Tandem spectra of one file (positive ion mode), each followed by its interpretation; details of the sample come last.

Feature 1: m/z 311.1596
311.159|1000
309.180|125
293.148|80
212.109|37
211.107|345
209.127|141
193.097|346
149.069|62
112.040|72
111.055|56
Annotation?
Tentative composition C15H23N2O5+. RT 161 s.
Fragment ions: 111.055 = C5H7N2O+; 112.040 = C5H6NO2+; 193.097 = C10H13N2O2+; 209.127 = C11H17N2O2+; 211.107 = C10H15N2O3+; 293.148 = C15H21N2O4+; 311.159 = C15H23N2O5+ precursor

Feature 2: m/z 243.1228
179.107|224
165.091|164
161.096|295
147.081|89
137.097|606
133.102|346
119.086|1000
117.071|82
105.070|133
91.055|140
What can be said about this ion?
C12H19O5+; most likely C12H18O5 as [M+H]+. No structure assigned. RT 208 s.
Fragment ions: 91.055 = C7H7+; 105.070 = C8H9+; 117.071 = C9H9+; 119.086 = C9H11+; 133.102 = C10H13+; 137.097 = C9H13O+; 147.081 = C10H11O+; 161.096 = C11H13O+; 165.091 = C10H13O2+; 179.107 = C11H15O2+

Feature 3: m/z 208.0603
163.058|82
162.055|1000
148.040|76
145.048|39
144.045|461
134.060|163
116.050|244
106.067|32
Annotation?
C10H10NO4+; most likely C10H9NO4 as [M+H]+. No structure assigned. Likely class: Indoles and derivatives. RT 110 s.
Fragment ions: 116.050 = C8H6N+; 134.060 = C8H8NO+; 144.045 = C9H6NO+; 148.040 = C8H6NO2+; 162.055 = C9H8NO2+
Ranked candidates for C10H9NO4 [M+H]+: 2-(7-hydroxy-2-oxo-1,3-dihydroindol-3-yl)acetic acid, O=C(O)CC1C(=O)Nc2c(O)cccc21, p=0.14; 2-(6-hydroxy-2-oxo-1,3-dihydroindol-3-yl)acetic acid, O=C(O)CC1C(=O)Nc2cc(O)ccc21, p=0.05; 2-(5-hydroxy-2-oxo-1,3-dihydroindol-3-yl)acetic acid, O=C(O)CC1C(=O)Nc2ccc(O)cc21 (in silico), p=0.03; none of these, p=0.78

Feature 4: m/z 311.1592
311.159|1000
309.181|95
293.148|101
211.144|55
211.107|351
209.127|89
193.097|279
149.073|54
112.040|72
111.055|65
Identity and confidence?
Tentative composition C15H23N2O5+. RT 159 s.
Fragment ions: 111.055 = C5H7N2O+; 112.040 = C5H6NO2+; 193.097 = C10H13N2O2+; 209.127 = C11H17N2O2+; 211.107 = C10H15N2O3+; 211.144 = C11H19N2O2+; 293.148 = C15H21N2O4+; 311.159 = C15H23N2O5+ precursor

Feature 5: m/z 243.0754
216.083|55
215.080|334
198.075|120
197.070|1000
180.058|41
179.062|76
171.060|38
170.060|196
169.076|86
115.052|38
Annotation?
C13H11N2O3+; most likely C13H10N2O3 as [M+H]+. No structure assigned. RT 121 s.
Fragment ions: 169.076 = C11H9N2+; 170.060 = C11H8NO+; 179.062 = C12H7N2+; 197.070 = C12H9N2O+; 215.080 = C12H11N2O2+
Ranked candidates for C13H10N2O3 [M+H]+: Cc1nc(C(=O)O)cc2c1[nH]c1ccc(O)cc12 (in silico), p=0.08; 5-(6-hydroxy-1H-indol-3-yl)-1H-pyrrole-2-carboxylic acid, O=C(O)c1ccc(-c2c[nH]c3cc(O)ccc23)[nH]1, p=0.04; Cc1nc(C(=O)O)cc2c1[nH]c1cc(O)ccc12 (in silico), p=0.03; 5-(4-hydroxy-1H-indol-3-yl)-1H-pyrrole-2-carboxylic acid, O=C(O)c1ccc(-c2c[nH]c3cccc(O)c23)[nH]1, p=0.03; none of these, p=0.82

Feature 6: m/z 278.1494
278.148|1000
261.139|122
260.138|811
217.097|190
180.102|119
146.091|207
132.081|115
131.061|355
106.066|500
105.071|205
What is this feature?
Tentative composition C14H20N3O3+. RT 166 s.
Fragment ions: 105.071 = C8H9+; 106.066 = C7H8N+; 131.061 = C8H7N2+; 132.081 = C9H10N+; 146.091 = C5H12N3O2+; 180.102 = C10H14NO2+; 217.097 = C12H13N2O2+; 260.138 = C14H18N3O2+; 278.148 = C14H20N3O3+ precursor

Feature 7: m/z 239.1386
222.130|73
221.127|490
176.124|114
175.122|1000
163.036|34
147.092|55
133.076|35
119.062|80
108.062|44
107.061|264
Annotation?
C12H19N2O3+; most likely C12H18N2O3 as [M+H]+. No structure assigned. RT 137 s.
Fragment ions: 107.061 = C6H7N2+; 119.062 = C7H7N2+; 147.092 = C9H11N2+; 175.122 = C11H15N2+

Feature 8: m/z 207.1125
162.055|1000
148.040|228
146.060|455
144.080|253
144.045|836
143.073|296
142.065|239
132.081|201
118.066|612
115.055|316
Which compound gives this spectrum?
Ion formula C11H15N2O2+; adduct and structure open. RT 51 s.
Fragment ions: 115.055 = C9H7+; 118.066 = C8H8N+; 132.081 = C9H10N+; 142.065 = C10H8N+; 143.073 = C10H9N+•; 144.045 = C9H6NO+; 144.080 = C10H10N+; 146.060 = C9H8NO+; 148.040 = C8H6NO2+; 162.055 = C9H8NO2+

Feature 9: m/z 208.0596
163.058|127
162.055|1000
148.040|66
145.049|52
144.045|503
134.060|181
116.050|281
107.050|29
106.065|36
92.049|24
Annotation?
C10H10NO4+; most likely C10H9NO4 as [M+H]+. No structure assigned. Likely class: Indoles and derivatives. RT 111 s.
Fragment ions: 116.050 = C8H6N+; 134.060 = C8H8NO+; 144.045 = C9H6NO+; 148.040 = C8H6NO2+; 162.055 = C9H8NO2+
Ranked candidates for C10H9NO4 [M+H]+: 2-(7-hydroxy-2-oxo-1,3-dihydroindol-3-yl)acetic acid, O=C(O)CC1C(=O)Nc2c(O)cccc21, p=0.14; 2-(6-hydroxy-2-oxo-1,3-dihydroindol-3-yl)acetic acid, O=C(O)CC1C(=O)Nc2cc(O)ccc21, p=0.05; 2-(5-hydroxy-2-oxo-1,3-dihydroindol-3-yl)acetic acid, O=C(O)CC1C(=O)Nc2ccc(O)cc21 (in silico), p=0.03; none of these, p=0.78

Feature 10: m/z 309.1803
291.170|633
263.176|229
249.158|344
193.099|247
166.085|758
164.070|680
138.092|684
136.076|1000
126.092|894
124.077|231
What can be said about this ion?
Ion formula C16H25N2O4+; adduct and structure open. RT 246 s.
Fragment ions: 124.077 = C7H10NO+; 126.092 = C7H12NO+; 136.076 = C8H10NO+; 138.092 = C8H12NO+; 164.070 = C9H10NO2+; 166.085 = C9H12NO2+; 193.099 = C10H13N2O2+; 263.176 = C15H23N2O2+; 291.170 = C16H23N2O3+

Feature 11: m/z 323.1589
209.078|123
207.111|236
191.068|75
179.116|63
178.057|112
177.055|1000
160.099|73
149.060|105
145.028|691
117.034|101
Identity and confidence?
C16H23N2O5+; most likely C16H22N2O5 as [M+H]+. No structure assigned. RT 129 s.
Fragment ions: 117.034 = C8H5O+; 145.028 = C9H5O2+; 149.060 = C9H9O2+; 177.055 = C10H9O3+

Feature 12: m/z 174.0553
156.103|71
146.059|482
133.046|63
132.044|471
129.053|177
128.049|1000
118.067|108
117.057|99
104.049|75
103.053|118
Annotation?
Ion formula C10H8NO2+; adduct and structure open. Likely class: Indoles and derivatives. RT 171 s.
Fragment ions: 103.053 = C8H7+; 104.049 = C7H6N+; 128.049 = C9H6N+; 132.044 = C8H6NO+; 146.059 = C9H8NO+
Ranked candidates for C10H9NO3 [M+H-H2O]+: (2-oxo-2,3-dihydro-1H-indol-3-yl)acetic acid, O=C(O)CC1C(O)=Nc2ccccc21, p=0.30; none of these, p=0.70

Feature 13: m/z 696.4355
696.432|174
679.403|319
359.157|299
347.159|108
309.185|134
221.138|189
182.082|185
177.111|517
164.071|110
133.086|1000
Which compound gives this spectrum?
HO-PEG15-OH, OCCOCCOCCOCCOCCOCCOCCOCCOCCOCCOCCOCCOCCOCCOCCO; C30H62O16, [M+NH4]+. No standard was run. Likely class: Organooxygen compounds. RT 249 s.
Fragment ions: 133.086 = C6H13O3+; 164.071 = C9H10NO2+; 177.111 = C8H17O4+; 182.082 = C9H12NO3+; 221.138 = C10H21O5+; 309.185 = C21H25O2+; 347.159 = C15H25NO8+•; 359.157 = C13H27O11+; 696.432 = C30H66NO16+ precursor
Ranked candidates for C30H62O16 [M+NH4]+: HO-PEG15-OH, OCCOCCOCCOCCOCCOCCOCCOCCOCCOCCOCCOCCOCCOCCOCCO, p=0.93; none of these, p=0.07

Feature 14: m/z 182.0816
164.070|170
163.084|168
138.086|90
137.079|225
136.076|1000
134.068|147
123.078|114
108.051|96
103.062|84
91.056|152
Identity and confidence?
C9H12NO3+; most likely C9H11NO3 as [M+H]+. No structure assigned. RT 220 s.
Fragment ions: 136.076 = C8H10NO+; 164.070 = C9H10NO2+

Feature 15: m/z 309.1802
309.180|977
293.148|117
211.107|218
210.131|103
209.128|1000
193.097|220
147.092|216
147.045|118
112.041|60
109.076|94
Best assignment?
Ion C16H25N2O4+; neutral C16H24N2O4, RDBE 6; structure open. RT 166 s.
Fragment ions: 109.076 = C6H9N2+; 112.041 = C5H6NO2+; 147.045 = C9H7O2+; 147.092 = C9H11N2+; 193.097 = C10H13N2O2+; 209.128 = C11H17N2O2+; 211.107 = C10H15N2O3+; 293.148 = C15H21N2O4+; 309.180 = C16H25N2O4+ precursor

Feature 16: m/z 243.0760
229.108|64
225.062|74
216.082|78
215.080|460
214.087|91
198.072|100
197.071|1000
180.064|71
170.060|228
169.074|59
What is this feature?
C13H11N2O3+; most likely C13H10N2O3 as [M+H]+. No structure assigned. RT 89 s.
Fragment ions: 170.060 = C11H8NO+; 197.071 = C12H9N2O+; 215.080 = C12H11N2O2+
Ranked candidates for C13H10N2O3 [M+H]+: Cc1nc(C(=O)O)cc2c1[nH]c1ccc(O)cc12 (in silico), p=0.08; 5-(6-hydroxy-1H-indol-3-yl)-1H-pyrrole-2-carboxylic acid, O=C(O)c1ccc(-c2c[nH]c3cc(O)ccc23)[nH]1, p=0.04; Cc1nc(C(=O)O)cc2c1[nH]c1cc(O)ccc12 (in silico), p=0.03; 5-(4-hydroxy-1H-indol-3-yl)-1H-pyrrole-2-carboxylic acid, O=C(O)c1ccc(-c2c[nH]c3cccc(O)c23)[nH]1, p=0.03; none of these, p=0.82

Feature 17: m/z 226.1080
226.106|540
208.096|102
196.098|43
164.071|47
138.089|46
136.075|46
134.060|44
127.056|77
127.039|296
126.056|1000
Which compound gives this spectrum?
C11H16NO4+; most likely C11H15NO4 as [M+H]+. No structure assigned. RT 42 s.
Fragment ions: 126.056 = C6H8NO2+; 127.039 = C6H7O3+; 134.060 = C8H8NO+; 136.075 = C8H10NO+; 164.071 = C9H10NO2+; 196.098 = C10H14NO3+; 208.096 = C11H14NO3+; 226.106 = C11H16NO4+ precursor
Ranked candidates for C11H15NO4 [M+H]+: 5-(3-hydroxy-2-methyl-4-oxo-1-pyridinyl)pentanoic acid, Cc1c(O)c(=O)ccn1CCCCC(=O)O, p=0.22; none of these, p=0.78

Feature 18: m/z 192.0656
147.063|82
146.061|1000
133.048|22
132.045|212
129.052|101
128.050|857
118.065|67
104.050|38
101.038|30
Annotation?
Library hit: (2-oxo-2,3-dihydro-1H-indol-3-yl)acetic acid; C10H9NO3; [M+H]+; O=C(O)CC1C(O)=Nc2ccccc21. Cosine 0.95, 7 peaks. RT 170 s.
Fragment ions: 101.038 = C8H5+; 104.050 = C7H6N+; 118.065 = C8H8N+; 128.050 = C9H6N+; 132.045 = C8H6NO+; 146.061 = C9H8NO+

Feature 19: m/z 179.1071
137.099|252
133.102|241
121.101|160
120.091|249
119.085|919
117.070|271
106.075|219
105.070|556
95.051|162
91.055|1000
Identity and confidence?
Ion formula C11H15O2+; adduct and structure open. RT 208 s.
Fragment ions: 91.055 = C7H7+; 105.070 = C8H9+; 117.070 = C9H9+; 119.085 = C9H11+; 121.101 = C9H13+; 133.102 = C10H13+

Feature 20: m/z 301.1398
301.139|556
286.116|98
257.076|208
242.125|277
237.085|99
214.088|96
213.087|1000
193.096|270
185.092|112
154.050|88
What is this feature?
C13H21N2O6+; most likely C13H20N2O6 as [M+H]+. No structure assigned. Likely class: Carboxylic acids and derivatives. RT 27 s.
Fragment ions: 154.050 = C7H8NO3+; 185.092 = C8H13N2O3+; 193.096 = C10H13N2O2+; 213.087 = C9H13N2O4+; 237.085 = C11H13N2O4+; 242.125 = C11H18N2O4+•; 257.076 = C10H13N2O6+; 301.139 = C13H21N2O6+ precursor
Ranked candidates for C13H20N2O6 [M+H]+: COC1=C(NC=CCO)CC(O)(CO)CC1=NCC(=O)O (in silico), p=0.08; CC=CNC1=C(OC)C(=NCC(=O)O)C(O)C(O)(CO)C1 (in silico), p=0.03; none of these, p=0.89

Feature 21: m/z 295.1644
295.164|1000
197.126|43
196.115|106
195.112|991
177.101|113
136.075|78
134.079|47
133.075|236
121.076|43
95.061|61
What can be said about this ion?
Ion formula C15H23N2O4+; adduct and structure open. RT 126 s.
Fragment ions: 95.061 = C5H7N2+; 121.076 = C7H9N2+; 133.075 = C8H9N2+; 136.075 = C8H10NO+; 177.101 = C10H13N2O+; 195.112 = C10H15N2O2+; 295.164 = C15H23N2O4+ precursor

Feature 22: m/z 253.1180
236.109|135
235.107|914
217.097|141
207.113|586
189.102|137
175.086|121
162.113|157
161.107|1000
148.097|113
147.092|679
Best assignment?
C12H17N2O4+; most likely C12H16N2O4 as [M+H]+. No structure assigned. RT 210 s.
Fragment ions: 147.092 = C9H11N2+; 161.107 = C10H13N2+; 175.086 = C10H11N2O+; 189.102 = C11H13N2O+; 207.113 = C11H15N2O2+; 217.097 = C12H13N2O2+; 235.107 = C12H15N2O3+
Ranked candidates for C12H16N2O4 [M+H]+: 3-ethyl-2,5-pyrazinedipropanoic acid, CCc1nc(CCC(=O)O)cnc1CCC(=O)O, p=0.43; Cc1nc(CCC(=O)O)c(C)nc1CCC(=O)O, p=0.11; O=C(O)CCCc1cnc(CCCC(=O)O)cn1 (in silico), p=0.03; none of these, p=0.43

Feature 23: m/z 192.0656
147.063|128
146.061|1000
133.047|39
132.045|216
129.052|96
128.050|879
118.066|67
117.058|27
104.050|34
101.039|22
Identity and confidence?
Putatively (2-oxo-2,3-dihydro-1H-indol-3-yl)acetic acid (C10H9NO3, [M+H]+): O=C(O)CC1C(O)=Nc2ccccc21. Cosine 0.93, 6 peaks. RT 169 s.
Fragment ions: 101.039 = C8H5+; 104.050 = C7H6N+; 118.066 = C8H8N+; 128.050 = C9H6N+; 132.045 = C8H6NO+; 146.061 = C9H8NO+

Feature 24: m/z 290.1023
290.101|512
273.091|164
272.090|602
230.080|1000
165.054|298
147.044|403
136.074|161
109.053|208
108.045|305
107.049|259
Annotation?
C15H16NO5+; most likely C15H15NO5 as [M+H]+. No structure assigned. RT 99 s.
Fragment ions: 107.049 = C7H7O+; 108.045 = C6H6NO+; 109.053 = C6H7NO+•; 147.044 = C9H7O2+; 165.054 = C9H9O3+; 230.080 = C13H12NO3+; 272.090 = C15H14NO4+; 290.101 = C15H16NO5+ precursor

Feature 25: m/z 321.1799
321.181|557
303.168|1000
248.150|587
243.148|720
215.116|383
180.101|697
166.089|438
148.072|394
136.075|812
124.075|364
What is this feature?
C17H25N2O4+; most likely C17H24N2O4 as [M+H]+. No structure assigned. RT 211 s.
Fragment ions: 124.075 = C7H10NO+; 136.075 = C8H10NO+; 180.101 = C10H14NO2+; 243.148 = C15H19N2O+; 248.150 = C14H20N2O2+•; 303.168 = C17H23N2O3+; 321.181 = C17H25N2O4+ precursor

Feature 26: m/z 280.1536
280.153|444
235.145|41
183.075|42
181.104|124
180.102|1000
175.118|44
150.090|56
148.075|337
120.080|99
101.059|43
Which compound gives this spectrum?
Ion formula C15H22NO4+; adduct and structure open. RT 148 s.
Fragment ions: 101.059 = C5H9O2+; 120.080 = C8H10N+; 148.075 = C9H10NO+; 150.090 = C9H12NO+; 180.102 = C10H14NO2+; 280.153 = C15H22NO4+ precursor

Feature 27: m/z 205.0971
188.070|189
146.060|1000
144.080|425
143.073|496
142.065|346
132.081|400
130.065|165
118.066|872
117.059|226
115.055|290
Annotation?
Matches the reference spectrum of Tryptophan. Formula C11H12N2O2, ion [M+H]+, structure NC(Cc1c[nH]c2ccccc12)C(=O)O. RT 53 s.
Fragment ions: 115.055 = C9H7+; 118.066 = C8H8N+; 130.065 = C9H8N+ indolylmethyl (quinolinium); 132.081 = C9H10N+; 142.065 = C10H8N+; 143.073 = C10H9N+•; 144.080 = C10H10N+; 146.060 = C9H8NO+; 188.070 = C11H10NO2+

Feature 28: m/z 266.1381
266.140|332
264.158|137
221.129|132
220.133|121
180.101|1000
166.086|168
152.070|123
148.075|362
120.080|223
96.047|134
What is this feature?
Ion formula C14H20NO4+; adduct and structure open. RT 86 s.
Fragment ions: 120.080 = C8H10N+; 148.075 = C9H10NO+; 152.070 = C8H10NO2+; 166.086 = C9H12NO2+; 180.101 = C10H14NO2+; 220.133 = C13H18NO2+; 266.140 = C14H20NO4+ precursor

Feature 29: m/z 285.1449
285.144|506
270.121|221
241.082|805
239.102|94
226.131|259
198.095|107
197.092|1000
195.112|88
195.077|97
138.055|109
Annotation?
Tentative: Palythene (C13H20N2O5, [M+H]+), CC=CNC1=C(OC)C(=NCC(=O)O)CC(O)(CO)C1, or a close isomer. The spectrum does not separate it from CCC=NC1=C(OC)C(=NCC(=O)O)CC(O)(CO)C1. Class: Organic acids and derivatives > Carboxylic acids and derivatives. RT 26 s.
Fragment ions: 138.055 = C7H8NO2+; 195.112 = C10H15N2O2+; 197.092 = C9H13N2O3+; 226.131 = C11H18N2O3+•; 239.102 = C11H15N2O4+; 241.082 = C10H13N2O5+; 270.121 = C12H18N2O5+•; 285.144 = C13H21N2O5+ precursor

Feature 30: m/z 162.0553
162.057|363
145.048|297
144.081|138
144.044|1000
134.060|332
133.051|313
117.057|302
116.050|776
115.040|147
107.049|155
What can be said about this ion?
Ion formula C9H8NO2+; adduct and structure open. Possibly formed in the source. RT 103 s.
Fragment ions: 107.049 = C7H7O+; 116.050 = C8H6N+; 117.057 = C8H7N+•; 133.051 = C8H7NO+•; 134.060 = C8H8NO+; 144.044 = C9H6NO+; 162.057 = C9H8NO2+ precursor

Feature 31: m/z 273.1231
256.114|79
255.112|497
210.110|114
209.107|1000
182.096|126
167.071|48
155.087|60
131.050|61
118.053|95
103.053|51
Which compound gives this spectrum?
C15H17N2O3+; most likely C15H16N2O3 as [M+H]+. No structure assigned. Likely class: Carboxylic acids and derivatives. RT 168 s.
Fragment ions: 103.053 = C8H7+; 131.050 = C9H7O+; 155.087 = C12H11+; 167.071 = C9H11O3+; 182.096 = C13H12N+; 209.107 = C14H13N2+; 255.112 = C15H15N2O2+

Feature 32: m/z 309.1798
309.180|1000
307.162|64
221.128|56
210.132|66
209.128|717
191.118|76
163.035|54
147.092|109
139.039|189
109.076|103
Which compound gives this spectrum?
Tentative composition C16H25N2O4+. RT 180 s.
Fragment ions: 109.076 = C6H9N2+; 139.039 = C7H7O3+; 147.092 = C9H11N2+; 191.118 = C11H15N2O+; 209.128 = C11H17N2O2+; 221.128 = C12H17N2O2+; 309.180 = C16H25N2O4+ precursor

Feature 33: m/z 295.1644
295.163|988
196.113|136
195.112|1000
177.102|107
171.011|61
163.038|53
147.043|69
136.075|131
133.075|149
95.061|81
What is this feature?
C15H23N2O4+; most likely C15H22N2O4 as [M+H]+. No structure assigned. RT 116 s.
Fragment ions: 95.061 = C5H7N2+; 136.075 = C8H10NO+; 147.043 = C9H7O2+; 163.038 = C9H7O3+; 177.102 = C10H13N2O+; 195.112 = C10H15N2O2+; 295.163 = C15H23N2O4+ precursor

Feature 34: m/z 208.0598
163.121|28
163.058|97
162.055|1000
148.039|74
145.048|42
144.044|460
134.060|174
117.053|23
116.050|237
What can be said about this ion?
C10H10NO4+; most likely C10H9NO4 as [M+H]+. No structure assigned. Likely class: Indoles and derivatives. RT 102 s.
Fragment ions: 116.050 = C8H6N+; 134.060 = C8H8NO+; 144.044 = C9H6NO+; 148.039 = C8H6NO2+; 162.055 = C9H8NO2+
Ranked candidates for C10H9NO4 [M+H]+: 2-(7-hydroxy-2-oxo-1,3-dihydroindol-3-yl)acetic acid, O=C(O)CC1C(=O)Nc2c(O)cccc21, p=0.14; 2-(6-hydroxy-2-oxo-1,3-dihydroindol-3-yl)acetic acid, O=C(O)CC1C(=O)Nc2cc(O)ccc21, p=0.05; 2-(5-hydroxy-2-oxo-1,3-dihydroindol-3-yl)acetic acid, O=C(O)CC1C(=O)Nc2ccc(O)cc21 (in silico), p=0.03; none of these, p=0.78

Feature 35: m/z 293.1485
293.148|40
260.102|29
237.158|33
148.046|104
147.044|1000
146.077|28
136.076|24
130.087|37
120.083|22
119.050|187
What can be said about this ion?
C15H21N2O4+; most likely C15H20N2O4 as [M+H]+. No structure assigned. RT 84 s.
Fragment ions: 119.050 = C8H7O+; 147.044 = C9H7O2+; 293.148 = C15H21N2O4+ precursor
Ranked candidates for C15H20N2O4 [M+H]+: NC(CCCCNC(=O)C=Cc1ccc(O)cc1)C(=O)O (in silico), p=0.14; none of these, p=0.86

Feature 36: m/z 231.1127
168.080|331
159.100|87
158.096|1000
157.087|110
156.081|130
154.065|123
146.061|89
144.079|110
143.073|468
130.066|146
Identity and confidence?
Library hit: Tetrahydroharman-3-carboxylic acid; C13H14N2O2; [M+H]+; CC1NC(C(=O)O)Cc2c1[nH]c1ccccc21. (Alkaloids and derivatives > Harmala alkaloids). RT 153 s.
Fragment ions: 130.066 = C9H8N+ indolylmethyl (quinolinium); 143.073 = C10H9N+•; 146.061 = C9H8NO+; 154.065 = C11H8N+; 156.081 = C11H10N+; 158.096 = C11H12N+; 168.080 = C12H10N+

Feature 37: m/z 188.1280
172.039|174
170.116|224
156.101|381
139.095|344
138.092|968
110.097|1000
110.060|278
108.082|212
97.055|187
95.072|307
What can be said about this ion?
Ion formula C9H18NO3+; adduct and structure open. RT 190 s.
Fragment ions: 108.082 = C7H10N+; 110.060 = C6H8NO+; 110.097 = C7H12N+; 138.092 = C8H12NO+; 156.101 = C8H14NO2+; 170.116 = C9H16NO2+

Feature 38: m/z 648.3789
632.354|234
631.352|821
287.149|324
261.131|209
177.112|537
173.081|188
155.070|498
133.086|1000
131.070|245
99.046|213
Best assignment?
C28H58NO15+; most likely C28H54O15 as [M+NH4]+. No structure assigned. RT 233 s.
Fragment ions: 131.070 = C6H11O3+; 133.086 = C6H13O3+; 155.070 = C8H11O3+; 173.081 = C8H13O4+; 177.112 = C8H17O4+; 261.131 = C12H21O6+; 287.149 = C14H23O6+; 631.352 = C28H55O15+
Ranked candidates for C28H54O15 [M+NH4]+: OCCOCCOCCOCCOCCOCCOC1COC2C(OCCOCCOCCOCCOCCO)COC12 (in silico), p=0.08; O=C(O)CCCCC(=O)OCCOCCOCCOCCOCCOCCOCCOCCOCCOCCOCCO, p=0.05; none of these, p=0.87

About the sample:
Organism: Homo sapiens
Mass spectrometer: maXis
Method: aqueous extract, maXis
Material: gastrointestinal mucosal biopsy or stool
Project: Human dataset
Keywords: Human, Gastrointestinal tract
